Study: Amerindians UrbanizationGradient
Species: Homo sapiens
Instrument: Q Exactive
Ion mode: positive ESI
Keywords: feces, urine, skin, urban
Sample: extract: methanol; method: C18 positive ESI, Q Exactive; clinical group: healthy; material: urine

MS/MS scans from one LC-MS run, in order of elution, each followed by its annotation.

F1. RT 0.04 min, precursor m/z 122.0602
79.0546 (76, C6H7+ (HNCO lost)), 80.0579 (3), 82.0528 (62), 95.0493 (21, C6H7O+ (HCN lost)), 105.0337 (100, C7H5O+ (NH3 lost)), 106.0370 (5), 122.0602 (92, C7H8NO+ (precursor))
Best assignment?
Composition C7H8NO+; not identified further. Likely class: Benzene and substituted derivatives.

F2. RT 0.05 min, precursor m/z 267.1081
57.0705 (4), 71.0859 (3), 81.0702 (2), 84.0447 (8), 91.0544 (9), 95.0857 (4), 102.0552 (5), 130.0502 (26), 131.0537 (5), 148.0608 (8), 181.0724 (9, C7H9N4O2+ (C4H6O2 lost)), 193.0723 (22, C8H9N4O2+ (C3H6O2 lost)), 205.1086 (3, C10H13N4O+ (CH2O3 lost)), 211.0829 (14, C8H11N4O3+ (C3H4O lost)), 221.1039 (100, C10H13N4O2+ (CH2O2 lost)), 222.1071 (4), 249.0984 (56, C11H13N4O3+ (H2O lost)), 250.1017 (3)
Best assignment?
Level 3: C11H14N4O4 | [M+H]+ | 1-(3-carboxypropyl)-3,7-dimethylxanthine or isomer | c1(=O)c2c(ncn2C)n(C)c(=O)n1CCCC(=O)O. Belongs to Imidazopyrimidines.

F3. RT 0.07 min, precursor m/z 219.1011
56.0501 (59), 84.0446 (21), 90.0550 (6), 91.0544 (17, C7H7+), 97.0762 (10), 102.0552 (9), 117.0700 (8, C9H9+), 120.0808 (6), 131.0857 (5, C10H11+ (C3H4O3 lost)), 136.0759 (19), 145.1014 (37, C11H13+ (C2H2O3 lost)), 155.0856 (21, C12H11+ (CH2O2 + H2O lost)), 159.1173 (9), 163.0755 (54, C10H11O2+ (C3H4O lost)), 173.0964 (62, C12H13O+ (CH2O2 lost)), 191.1067 (34, C12H15O2+ (CO lost)), 201.1274 (6), 219.1019 (100, C13H15O3+ (precursor))
Annotation?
Composition C13H15O3+; not identified further.
